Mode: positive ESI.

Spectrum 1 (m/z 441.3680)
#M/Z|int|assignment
441.372|77|precursor
424.358|148|
423.356|406|C25H47N2O3+ (H2O lost)
406.351|55|
405.347|159|C25H45N2O2+ (2 H2O lost)
395.168|22|
381.345|45|C23H45N2O2+ (C2H4O2 lost)
364.316|118|C23H42NO2+ (C2H7NO2 lost)
330.237|22|
283.236|25|
241.197|24|
177.162|26|
163.144|46|C7H19N2O2+
153.091|25|
146.134|167|
145.133|999|C7H17N2O+
129.106|44|
128.107|210|C7H14NO+
87.100|55|
86.096|370|C5H12N+
72.045|24|
69.068|23|
C25H49N2O4+; most likely C25H48N2O4 as [M+H]+. No structure assigned. Estimated probability 0.75. Retention 121 s.
Chance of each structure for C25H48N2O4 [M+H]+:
- 0.21 CC(=O)NCCCCCNC(=O)CCCCCCCCCCCCCCCCC(=O)O (in silico)
- 0.79 not listed

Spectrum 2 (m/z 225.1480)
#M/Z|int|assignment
181.090|268|
149.057|199|
140.082|318|
131.085|272|C10H11+ (C3H10O3 lost)
121.101|297|C9H13+
121.028|263|C7H5O2+
109.101|237|C8H13+
109.064|461|C7H9O+
102.029|287|
96.055|195|
93.068|316|C7H9+
91.052|282|
85.061|440|
83.049|999|C5H7O+
81.073|218|
79.055|442|C6H7+
77.036|255|
69.071|202|C5H9+
67.055|457|C5H7+
65.039|225|C5H5+
59.048|181|C3H7O+
55.054|713|C4H7+
C13H21O3+; most likely C13H20O3 as [M+H]+. No structure assigned. Estimated probability 0.92. Retention 121 s.

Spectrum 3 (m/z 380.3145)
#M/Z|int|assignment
191.177|84|C14H23+
175.147|99|C13H19+
163.148|180|C12H19+
161.133|116|C12H17+
149.131|110|C11H17+
135.117|150|C10H15+
123.117|305|C9H15+
121.101|186|C9H13+
119.087|121|C9H11+
109.101|388|C8H13+
107.086|269|C8H11+
96.087|95|
95.086|999|C7H11+
93.069|164|C7H9+
90.054|219|C3H8NO2+
85.063|83|
83.085|258|C6H11+
81.070|499|C6H9+
71.048|75|C4H7O+
69.072|221|
67.054|76|C5H7+
59.049|100|C3H7O+
C23H42NO3+; most likely C23H41NO3 as [M+H]+. No structure assigned. Estimated probability 0.92. Retention 123 s.

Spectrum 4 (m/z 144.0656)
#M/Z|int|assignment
119.065|18|
117.067|26|
105.070|13|
103.059|17|
102.050|31|
100.071|87|
100.035|35|
99.062|72|
98.060|999|C5H8NO+ (CH2O2 lost)
74.024|287|C2H4NO2+ (C4H6O lost)
69.051|43|
68.049|444|C4H6N+ (C2H4O3 lost)
57.033|68|C3H5O+ (C3H5NO2 lost)
56.049|120|C3H6N+ (C3H4O3 lost)
51.021|21|
C6H10NO3+; most likely C6H9NO3 as [M+H]+. No structure assigned. Likely class: Carboxylic acids and derivatives. Estimated probability 0.83. Retention 125 s.
Chance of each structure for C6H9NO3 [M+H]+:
- 0.16 CC1=NC(C(=O)O)CCO1 (in silico)
- 0.08 O=C1CCCC(C(=O)O)N1
- 0.05 5-methoxy-3,4-dihydro-2H-pyrrole-2-carboxylic acid, COC1=NC(C(=O)O)CC1
- 0.71 not listed

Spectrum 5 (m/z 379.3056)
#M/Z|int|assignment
379.304|999|precursor
335.276|59|
273.237|121|
240.141|42|
239.147|594|C10H23O6+
237.149|35|
229.215|140|
195.126|61|
186.191|41|
185.186|118|
177.113|176|C8H17O4+
134.089|201|
133.085|780|C6H13O3+
117.091|33|C6H13O2+
112.127|39|
100.077|64|
89.060|825|C4H9O2+
87.044|72|
85.102|37|C6H13+
83.084|71|C6H11+
71.087|57|C5H11+
57.069|224|C4H9+
Level 3: related to the [M+H]+ ion of Laureth-5, CCCCCCCCCCCCOCCOCCOCCOCCOCCO, with -C2H4 (-28.0313 Da). Likely C20H42O6, observed as [M+H]+. Probably C2H4 fewer (chain two carbons shorter); the site is not known. The link is tentative. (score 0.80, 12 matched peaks). Retention 142 s.

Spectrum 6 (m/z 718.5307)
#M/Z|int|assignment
718.526|999|precursor
702.529|69|
702.499|96|
701.497|298|C35H73O13+ (NH3 lost)
665.544|71|
358.267|54|
309.187|80|C14H29O7+
287.261|132|
268.193|58|
243.229|176|C15H31O2+
203.125|87|C10H19O4+
177.111|350|C8H17O4+
155.180|103|C11H23+
133.087|611|C6H13O3+
113.130|63|
99.119|72|
90.064|89|
89.060|839|C4H9O2+
87.043|176|C4H7O2+
85.103|76|
71.084|301|C5H11+
57.071|72|C4H9+
C35H76NO13+; most likely C35H72O13 as [M+NH4]+. No structure assigned. Estimated probability 0.94. Retention 144 s.
Chance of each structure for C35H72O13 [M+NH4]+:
- 0.48 CCCCCCCCCCCOCCOCCOCCOCCOCCOCCOCCOCCOCCOCCOCCOCCO
- 0.52 not listed

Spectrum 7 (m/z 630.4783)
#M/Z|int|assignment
630.480|999|precursor
615.469|11|
614.457|38|
613.448|129|C31H65O11+ (NH3 lost)
467.925|10|
461.296|18|
460.280|10|
295.013|10|
288.257|12|
287.247|13|
265.156|10|C19H21O+
243.235|14|
221.143|12|
177.110|18|
161.118|16|C8H17O3+
134.087|18|
133.084|65|C6H13O3+
117.089|33|
97.098|12|
89.058|78|C4H9O2+
85.101|31|C6H13+
71.086|40|C5H11+
C31H68NO11+; most likely C31H64O11 as [M+NH4]+. No structure assigned. Estimated probability 0.90. Retention 145 s.
Chance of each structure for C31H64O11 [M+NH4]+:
- 0.48 CCCCCCCCCCCOCCOCCOCCOCCOCCOCCOCCOCCOCCOCCO
- 0.52 not listed

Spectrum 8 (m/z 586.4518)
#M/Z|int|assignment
586.452|243|precursor
570.429|136|
569.425|261|C29H61O10+ (NH3 lost)
415.255|123|C18H39O10+
309.188|79|C14H29O7+
287.255|153|C17H35O3+
244.237|104|
243.230|148|C15H31O2+
239.142|86|C17H19O+
221.139|106|C10H21O5+
177.115|310|
134.088|78|
133.086|797|C6H13O3+
131.073|106|
117.091|171|C6H13O2+
91.074|88|C4H11O2+
90.067|80|
89.060|999|C4H9O2+
87.043|112|C4H7O2+
85.100|155|C6H13+
71.084|109|C5H11+
57.071|129|C4H9+
Composition C29H64NO10+; not identified further. Estimated probability 1.00. Retention 146 s.

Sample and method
Organism: Antarctic bacteria
Mass spectrometer: Agilent QTOF
Preparation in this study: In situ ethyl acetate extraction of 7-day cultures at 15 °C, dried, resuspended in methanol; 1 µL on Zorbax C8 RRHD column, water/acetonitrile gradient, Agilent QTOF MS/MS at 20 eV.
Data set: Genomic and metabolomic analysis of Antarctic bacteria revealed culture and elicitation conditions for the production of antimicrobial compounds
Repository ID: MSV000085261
